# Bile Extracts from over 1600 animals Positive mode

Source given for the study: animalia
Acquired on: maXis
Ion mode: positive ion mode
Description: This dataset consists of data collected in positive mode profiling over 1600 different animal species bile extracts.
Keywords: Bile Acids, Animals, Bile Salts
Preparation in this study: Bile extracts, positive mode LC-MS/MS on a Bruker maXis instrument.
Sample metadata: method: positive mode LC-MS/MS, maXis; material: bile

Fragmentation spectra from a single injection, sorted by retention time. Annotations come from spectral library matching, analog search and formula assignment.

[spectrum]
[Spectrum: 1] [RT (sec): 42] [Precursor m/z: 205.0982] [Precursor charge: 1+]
115.056 : 1400 C9H7+ (C2H6N2O2 lost)
116.061 : 490
117.063 : 1301
118.067 : 9037 C8H8N+ (C3H5NO2 lost)
119.070 : 717
130.068 : 2193
132.084 : 3186
142.067 : 1700 C10H8N+ (CH5NO2 lost)
143.075 : 6186
144.048 : 711
144.082 : 4450 C10H10N+ (CH3NO2 lost)
145.083 : 627
146.062 : 9999 C9H8NO+ (C2H5NO lost)
147.067 : 1054
159.094 : 1898
160.078 : 505
170.060 : 1975 C11H8NO+ (H2O + NH3 lost)
188.072 : 2339 C11H10NO2+ (NH3 lost)
Interpretation: Level 2: Tryptophan | C11H12N2O2 | [M+H]+ | c12ccccc1[nH]cc2CC(N)C(=O)O

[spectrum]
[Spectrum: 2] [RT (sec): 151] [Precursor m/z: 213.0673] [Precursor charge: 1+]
140.052 : 1514 C10H6N+ (C2H3NO2 lost)
167.061 : 1886 C11H7N2+ (CH2O2 lost)
185.072 : 9999 C11H9N2O+ (CO lost)
186.076 : 1103
213.067 : 558 C12H9N2O2+ precursor
Interpretation: Ion C12H9N2O2+, likely [M+H]+ of C12H8N2O2; structure open. Confidence 1.00.
Chance of each structure for C12H8N2O2 [M+H]+: 0.24 9H-pyrido[3,4-b]indole-3-carboxylic acid, O=C(O)c1cc2c(cn1)[nH]c1ccccc12 | 0.05 1,6-Phenazinediol, O=c1cccc2[nH]c3c(O)cccc3nc1-2 | 0.71 not listed

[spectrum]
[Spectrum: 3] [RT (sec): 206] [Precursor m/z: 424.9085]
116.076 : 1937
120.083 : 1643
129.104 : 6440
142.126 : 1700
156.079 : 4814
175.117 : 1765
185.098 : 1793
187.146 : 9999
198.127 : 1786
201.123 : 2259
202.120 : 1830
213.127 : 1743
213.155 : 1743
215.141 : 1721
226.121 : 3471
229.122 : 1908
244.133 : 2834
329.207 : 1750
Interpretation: Not annotated.

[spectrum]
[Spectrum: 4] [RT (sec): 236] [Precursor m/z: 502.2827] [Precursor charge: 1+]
126.021 : 1091
157.097 : 1097
159.120 : 1023 C9H19S+
171.118 : 1389 C13H15+
185.137 : 1682 C11H21S+
195.114 : 1833
199.150 : 2429
213.130 : 2622
213.169 : 1913
229.152 : 1102
241.160 : 1254
281.227 : 9999
282.229 : 2199
305.221 : 1985
306.216 : 1085
323.233 : 6357
324.238 : 1844
448.247 : 3589
Interpretation: [M+H]+ of C25H43NO7S; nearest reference C1(C(C)CC(=O)NCCS(=O)(=O)O)CCC2C3C(O)CC4CC(O)CCC4(C)C3CC(O)C12C, or a close isomer.

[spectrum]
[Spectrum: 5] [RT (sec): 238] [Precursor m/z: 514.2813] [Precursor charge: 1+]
126.024 : 8979 C2H8NO3S+
145.104 : 3066 C8H17S+
157.102 : 2389 C12H13+
171.118 : 2275 C13H15+
185.135 : 3530
197.134 : 6513 C15H17+
199.149 : 5629 C15H19+
213.160 : 4580
224.061 : 3620 C7H14NO5S+
227.181 : 2959 C17H23+
253.199 : 5624 C16H29S+
307.241 : 6210 C23H31+
325.246 : 2810
335.231 : 6962
353.244 : 3974
460.253 : 3752 C26H38NO4S+ (3 H2O lost)
478.262 : 9999 C26H40NO5S+ (2 H2O lost)
479.265 : 2298
Interpretation: The ion is C26H44NO7S+. Confidence 0.99.

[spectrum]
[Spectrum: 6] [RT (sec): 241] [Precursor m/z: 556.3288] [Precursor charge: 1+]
126.023 : 8036 C2H8NO3S+
145.104 : 2683 C8H17S+
171.121 : 2746 C10H19S+
173.134 : 2480 C13H17+
199.148 : 3025 C15H19+
213.163 : 2333 C16H21+
225.170 : 2356 C14H25S+
236.057 : 4304
253.196 : 9999
321.255 : 6908
349.287 : 3562 C26H37+
377.285 : 3986
395.291 : 3506
459.309 : 5986 C28H43O5+ (CH7NO2S lost)
477.320 : 6889 C28H45O6+ (CH5NOS lost)
502.299 : 6850 C29H44NO4S+ (3 H2O lost)
503.306 : 2281
520.306 : 7343 C29H46NO5S+ (2 H2O lost)
Interpretation: The ion is C29H50NO7S+. Confidence 1.00.

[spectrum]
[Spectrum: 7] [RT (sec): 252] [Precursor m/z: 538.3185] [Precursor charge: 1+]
126.025 : 6118
147.119 : 1997
159.116 : 2091 C12H15+
161.135 : 1925
213.164 : 2842 C16H21+
215.181 : 2719
227.176 : 2146
236.062 : 4897 C8H14NO5S+
241.198 : 1970
248.095 : 2347
253.193 : 9999 C19H25+
281.228 : 3137
321.253 : 5234
349.289 : 2639 C26H37+
377.281 : 2746 C27H37O+
502.296 : 5414 C29H44NO4S+ (2 H2O lost)
503.297 : 2715
520.309 : 4160 C29H46NO5S+ (H2O lost)
Interpretation: The ion is C29H48NO6S+. Confidence 0.96.

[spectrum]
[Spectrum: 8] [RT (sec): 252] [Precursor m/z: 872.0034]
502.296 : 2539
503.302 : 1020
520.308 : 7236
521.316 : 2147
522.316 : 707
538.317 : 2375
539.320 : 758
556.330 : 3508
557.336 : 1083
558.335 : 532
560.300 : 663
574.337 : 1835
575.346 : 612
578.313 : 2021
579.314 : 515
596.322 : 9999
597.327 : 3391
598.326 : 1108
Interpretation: No confident match or formula.

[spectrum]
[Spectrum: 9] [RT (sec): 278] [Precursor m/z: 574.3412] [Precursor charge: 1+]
126.025 : 6088
145.103 : 1546 C11H13+
213.165 : 2427 C16H21+
215.180 : 1848 C16H23+
236.060 : 2895 C8H14NO5S+
253.195 : 9999 C19H25+
254.200 : 2389
264.090 : 2120
281.227 : 2398 C21H29+
321.257 : 3796
349.288 : 1965 C26H37+
377.282 : 2661 C27H37O+
395.290 : 1936
502.297 : 6972 C29H44NO4S+ (H8O4 lost)
503.302 : 2632
520.309 : 9984 C29H46NO5S+ (3 H2O lost)
521.311 : 3320
538.315 : 1548 C29H48NO6S+ (2 H2O lost)
Interpretation: [M+H]+ of C29H51NO8S; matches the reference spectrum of CC(CCC(O)C(C)C(=O)NCCS(=O)(=O)O)C1CCC2C3C(O)CC4CC(O)CCC4(C)C3CC(O)C12C.

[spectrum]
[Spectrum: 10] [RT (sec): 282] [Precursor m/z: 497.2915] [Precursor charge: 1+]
133.104 : 2912 C7H17S+
145.104 : 4965 C8H17S+
157.102 : 3427 C12H13+
159.120 : 4201 C9H19S+
199.150 : 2849 C15H19+
211.148 : 2951 C16H19+
225.165 : 3835 C17H21+
253.196 : 4736
255.209 : 3178 C19H27+
281.226 : 3476 C21H29+
307.243 : 2915 C20H35S+
325.251 : 5146 C23H33O+
363.300 : 6098
381.315 : 8188
382.316 : 3205
399.324 : 9999 C27H43O2+ (H2O4S lost)
400.331 : 4716
461.275 : 4707 C27H41O4S+ (2 H2O lost)
Interpretation: The ion is C27H45O6S+. Confidence 1.00.

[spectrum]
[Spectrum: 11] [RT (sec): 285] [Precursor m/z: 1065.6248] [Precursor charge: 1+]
381.315 : 1774 C27H41O+
382.317 : 569
399.324 : 7270 C27H43O2+
400.328 : 2358
401.332 : 320
417.335 : 4648 C27H45O3+
418.339 : 1351
461.270 : 625
479.281 : 9652
480.288 : 3083
481.282 : 744
497.292 : 9999
498.294 : 2849
499.292 : 1003
515.304 : 1639
516.309 : 619
533.314 : 1161
534.318 : 388
Interpretation: The ion is C54H97O16S2+. Confidence 1.00.
Chance of each structure for C27H48O8S [2M+H]+: 0.24 5b-Cyprinol sulfate, CC(CCCC(CO)COS(=O)(=O)O)C1CCC2C3C(O)CC4CC(O)CCC4(C)C3CC(O)C12C | 0.07 CC(CCCC(CO)COS(=O)(=O)O)C1CCC2C3C(O)CC4CC(O)CCC4(C)C3C(O)CC12C | 0.03 CC(CCCC(C)(O)COS(=O)(=O)O)C1CCC2C3C(O)CC4CC(O)CCC4(C)C3CC(O)C12C | 0.66 not listed

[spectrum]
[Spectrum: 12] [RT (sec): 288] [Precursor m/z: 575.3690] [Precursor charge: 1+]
126.024 : 3359
215.179 : 1042 C16H23+
236.059 : 3288 C8H14NO5S+
253.195 : 862 C19H25+
255.212 : 1759 C19H27+
264.091 : 981 C10H18NO5S+
283.240 : 1156
323.274 : 2055
351.302 : 831
379.298 : 2497
380.301 : 850
397.309 : 1407
504.311 : 7406 C29H46NO4S+ (H9NO3 lost)
505.318 : 2478 C26H49O7S+ (C3H6N2 lost)
520.309 : 815
522.324 : 9999 C29H48NO5S+ (2 H2O + NH3 lost)
523.327 : 3242
524.326 : 1027
Interpretation: Ion C29H55N2O7S+, likely [M+NH4]+ of C29H51NO7S; structure open. Confidence 0.98.
Chance of each structure for C29H51NO7S [M+NH4]+: 0.17 CC(CCC(O)C(C)C(=O)NCCS(=O)(=O)O)C1CCC2C3C(O)CC4CC(O)CCC4(C)C3CCC12C (in silico) | 0.83 not listed

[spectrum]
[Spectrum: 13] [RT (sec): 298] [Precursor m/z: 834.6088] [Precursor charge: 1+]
337.252 : 416 C24H33O+
355.261 : 9999 C24H35O2+
356.265 : 2376
357.264 : 300
373.272 : 8344 C24H37O3+
374.275 : 2082
375.277 : 295
391.284 : 621 C24H39O4+
426.319 : 1727
427.322 : 420
431.276 : 328
Interpretation: The ion is C48H84NO10+. Likely class: Steroids and steroid derivatives. Confidence 0.97.

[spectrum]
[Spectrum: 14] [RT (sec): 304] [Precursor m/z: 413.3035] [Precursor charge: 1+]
133.104 : 4004
145.103 : 5288 C11H13+
147.118 : 5463 C11H15+
157.100 : 4555 C12H13+
159.119 : 8144
161.134 : 4516 C12H17+
171.119 : 4877 C13H15+
173.133 : 4287 C13H17+
185.134 : 3869 C14H17+
187.150 : 4794 C14H19+
199.148 : 4450 C15H19+
201.166 : 4455 C15H21+
213.166 : 9779 C16H21+
215.180 : 4733 C16H23+
227.178 : 5468 C17H23+
253.195 : 8442 C19H25+
255.210 : 4836 C19H27+
413.303 : 9999 C27H41O3+ precursor
Interpretation: The ion is C27H41O3+. Confidence 0.99.
Chance of each structure for C27H44O5 [M+H-2H2O]+: 0.11 CC(C=CCC(C)C1CCC2C3C(O)CC4CC(O)CCC4(C)C3CC(O)C12C)C(=O)O | 0.89 not listed

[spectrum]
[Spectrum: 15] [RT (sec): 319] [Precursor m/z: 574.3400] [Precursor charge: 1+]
126.024 : 4043 C2H8NO3S+
199.147 : 1476 C15H19+
201.167 : 2084
227.180 : 1559 C17H23+
236.058 : 4294
253.195 : 9999 C19H25+
254.197 : 2073
255.205 : 1698
264.093 : 1861 C10H18NO5S+
281.226 : 1533 C21H29+
321.259 : 4023 C21H37S+
377.289 : 1789
395.297 : 1568
502.299 : 6528 C29H44NO4S+ (H8O4 lost)
503.301 : 1733
520.304 : 5869
521.314 : 1888 C26H49O8S+ (C3H3N lost)
522.315 : 2012
Interpretation: [M+H]+ of C29H51NO8S; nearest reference CC(CCC(O)C(C)C(=O)NCCS(=O)(=O)O)C1CCC2C3C(O)CC4CC(O)CCC4(C)C3CC(O)C12C, or a close isomer.

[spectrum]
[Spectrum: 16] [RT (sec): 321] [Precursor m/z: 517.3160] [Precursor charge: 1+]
109.102 : 1008 C8H13+
135.121 : 1041
147.122 : 1149 C8H19S+
175.152 : 1004 C10H23S+
189.161 : 957
201.165 : 1994 C15H21+
213.165 : 1355 C16H21+
215.182 : 1988
227.184 : 1060 C14H27S+
241.196 : 929
255.211 : 1907 C19H27+
365.319 : 2971
366.320 : 1363
383.328 : 5317
384.328 : 950
401.339 : 2461
463.286 : 9999 C27H43O4S+ (3 H2O lost)
464.286 : 2744
Interpretation: Ion C27H49O7S+, likely [M+H]+ of C27H48O7S; structure open. Confidence 0.86.
Chance of each structure for C27H48O7S [M+H]+: 0.13 CC(CCCC(C)C1CCC2C3C(O)CC4CC(O)CCC4(C)C3CC(O)C12C)COS(=O)(=O)O (in silico) | 0.87 not listed

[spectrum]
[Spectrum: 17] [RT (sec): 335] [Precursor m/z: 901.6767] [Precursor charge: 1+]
157.088 : 838 C8H13O3+
215.176 : 372
243.210 : 354
255.212 : 383
257.225 : 357
341.284 : 606 C24H37O+
395.293 : 6161 C27H39O2+
396.297 : 2119
397.307 : 2593 C27H41O2+
398.313 : 609
413.303 : 3593 C27H41O3+
414.305 : 1093
415.319 : 9999 C27H43O3+
416.323 : 3005
417.323 : 388
431.315 : 368
433.328 : 523 C27H45O4+
471.312 : 533 C29H43O5+
Interpretation: Ion formula probably C54H93O10+. Confidence 0.88.
Chance of each structure for C27H46O5 [2M+H]+: 0.06 3alpha,7alpha,24-trihydroxy-5beta-cholestan-26-oic acid, CC(CCC(O)C(C)C(=O)O)C1CCC2C3C(O)CC4CC(O)CCC4(C)C3CCC12C | 0.05 3alpha,12alpha,24R-Trihydroxy-5beta-cholestan-26-oic acid, CC(CCC(O)C(C)C(=O)O)C1CCC2C3CCC4CC(O)CCC4(C)C3CC(O)C12C | 0.89 not listed

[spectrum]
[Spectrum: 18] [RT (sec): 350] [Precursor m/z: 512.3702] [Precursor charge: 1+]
104.112 : 5336
105.088 : 273
125.002 : 1075
153.115 : 378
169.111 : 273
181.029 : 606
182.033 : 319
184.075 : 9999
185.079 : 368
205.124 : 445 C13H17O2+
255.212 : 389
283.250 : 382
339.090 : 291
347.255 : 266
438.228 : 280
443.306 : 1082
457.341 : 518
461.308 : 284
Interpretation: Ion C25H55NO7P+, likely [M+H]+ of C25H54NO7P; structure open. Confidence 0.93.
Chance of each structure for C25H54NO7P [M+H]+: 0.47 1-O-(2-methoxyhexadecyl)-glycerol-3-phosphocholine, CCCCCCCCCCCCCCC(COCC(O)COP(=O)([O-])OCC[N+](C)(C)C)OC | 0.53 not listed

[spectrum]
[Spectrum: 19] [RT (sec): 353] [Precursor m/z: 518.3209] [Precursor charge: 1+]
104.111 : 3808
105.115 : 503
109.103 : 277
146.983 : 3291
184.071 : 456
192.032 : 229
313.274 : 3296 C19H37O3+
314.276 : 752
415.224 : 268
457.335 : 246
459.245 : 9999 C21H41NaO7P+ (C3H9N lost)
460.248 : 2644
461.241 : 404
518.317 : 1183
Interpretation: Lipid LPC 16:0 (C24H50NO7P, [M+Na]+); chains and positions are not fixed. Confidence 0.94.

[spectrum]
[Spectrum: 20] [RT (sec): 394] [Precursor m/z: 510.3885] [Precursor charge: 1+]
104.110 : 7109
105.113 : 596
125.002 : 2012 C2H6O4P+
167.984 : 261
184.074 : 9999
185.076 : 604
507.272 : 214
507.326 : 945
508.334 : 489
510.391 : 2420 C26H57NO6P+ precursor
Interpretation: LPC O-18:0, C26H56NO6P, [M+H]+ (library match).

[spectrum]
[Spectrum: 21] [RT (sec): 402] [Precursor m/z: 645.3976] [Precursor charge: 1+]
181.013 : 297
199.022 : 1894
345.243 : 297
347.260 : 225
469.256 : 632 C26H38NaO6+
469.364 : 9999 C29H50NaO3+
470.364 : 3769
471.375 : 730 C27H51O6+
511.361 : 214
627.386 : 366
645.403 : 1202 C35H58NaO9+ precursor
Interpretation: Ion C35H58NaO9+, likely [M+Na]+ of C35H58O9; structure open. Confidence 0.95.

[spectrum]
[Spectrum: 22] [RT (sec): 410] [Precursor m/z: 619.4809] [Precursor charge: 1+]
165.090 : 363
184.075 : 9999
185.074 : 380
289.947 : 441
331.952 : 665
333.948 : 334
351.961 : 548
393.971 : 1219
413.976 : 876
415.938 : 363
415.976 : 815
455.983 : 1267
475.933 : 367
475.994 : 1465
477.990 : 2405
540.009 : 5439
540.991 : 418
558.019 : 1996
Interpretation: Fragments are those of a sphingomyelin. Mass fits SM 28:1;O2, C33H67N2O6P, as [M+H]+.

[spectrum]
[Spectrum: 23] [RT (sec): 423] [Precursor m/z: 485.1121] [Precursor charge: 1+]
104.109 : 1166 C5H14NO+
137.083 : 441
140.068 : 412
184.077 : 2466
206.114 : 559
223.066 : 593
225.041 : 647
226.059 : 539
227.021 : 568
263.053 : 573
300.061 : 578
301.051 : 603
302.052 : 456
303.009 : 402
319.112 : 1401
375.174 : 1240
483.408 : 451
485.115 : 9999 C23H21F3N2NaO3S+ precursor
Interpretation: The ion is C23H21F3N2NaO3S+. Another ion of the same compound would help confirm this. Confidence 0.90.

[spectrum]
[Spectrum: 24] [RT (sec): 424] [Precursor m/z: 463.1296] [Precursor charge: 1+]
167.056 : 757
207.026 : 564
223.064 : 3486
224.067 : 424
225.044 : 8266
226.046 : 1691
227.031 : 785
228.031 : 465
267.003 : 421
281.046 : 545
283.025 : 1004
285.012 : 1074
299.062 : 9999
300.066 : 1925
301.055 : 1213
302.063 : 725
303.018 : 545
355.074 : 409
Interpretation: The ion is C23H22F3N2O3S+. Confidence 0.92.

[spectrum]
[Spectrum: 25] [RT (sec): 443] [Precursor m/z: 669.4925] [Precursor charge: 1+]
146.985 : 3044 C4H4O4P+
184.076 : 216
280.264 : 318
351.227 : 601
446.431 : 688 C28H57NNaO+
464.444 : 482
486.426 : 9999
487.427 : 3169
488.430 : 480
610.419 : 5087 C32H62NNaO6P+ (C3H9N lost)
611.321 : 228
611.421 : 1676
612.419 : 397
669.493 : 1454 C35H71N2NaO6P+ precursor
Interpretation: Ion C35H71N2NaO6P+, likely [M+Na]+ of C35H71N2O6P; structure open. Likely class: Sphingolipids. Confidence 0.97.

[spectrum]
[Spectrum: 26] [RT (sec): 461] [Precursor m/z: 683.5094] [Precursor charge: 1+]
146.982 : 2998
164.997 : 249
281.272 : 208
327.228 : 1167
460.430 : 294
460.458 : 459 C31H58NO+
478.458 : 430
479.462 : 271
500.282 : 233
500.442 : 9999
501.447 : 3427
502.445 : 453
624.433 : 5019 C33H64NNaO6P+ (C3H9N lost)
625.438 : 2107
626.448 : 576 C33H66NNaO6P+ (C3H7N lost)
683.507 : 1670 C36H73N2NaO6P+ precursor
Interpretation: Ion C36H73N2NaO6P+, likely [M+Na]+ of C36H73N2O6P; structure open. Confidence 0.95.

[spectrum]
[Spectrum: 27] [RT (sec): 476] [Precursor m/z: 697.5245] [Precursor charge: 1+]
146.985 : 2475 C4H4O4P+
184.074 : 301
264.272 : 301
474.464 : 339
475.465 : 227
492.479 : 403
512.444 : 241
514.456 : 9999
515.364 : 310
515.461 : 3203
516.460 : 510
638.450 : 5551 C34H66NNaO6P+ (C3H9N lost)
639.453 : 2214
640.459 : 446
697.523 : 2058 C37H75N2NaO6P+ precursor
Interpretation: Ion C37H75N2NaO6P+, likely [M+Na]+ of C37H75N2O6P; structure open. Confidence 0.98.

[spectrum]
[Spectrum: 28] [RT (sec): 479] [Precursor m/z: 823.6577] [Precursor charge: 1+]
423.320 : 9999 C27H44NaO2+
424.324 : 2915
425.329 : 403
441.332 : 3318 C27H46NaO3+
442.337 : 918
464.347 : 560
465.352 : 233
Interpretation: The ion is C54H88NaO4+. Confidence 0.94.

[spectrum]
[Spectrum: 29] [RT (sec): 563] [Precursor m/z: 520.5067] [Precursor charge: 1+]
121.107 : 212
196.207 : 459 C13H26N+
208.206 : 3313 C14H26N+
209.210 : 892
222.231 : 216
226.222 : 901
236.197 : 202
252.271 : 1611 C17H34N+
264.268 : 9999 C18H34N+
265.270 : 2351
266.274 : 258
282.280 : 1753 C18H36NO+
283.280 : 499
296.334 : 214
502.501 : 345
503.509 : 412
518.347 : 277
520.499 : 249
Interpretation: Level 3: Cer 34:1;O2 | C34H67NO3 | [M+H-H2O]+.
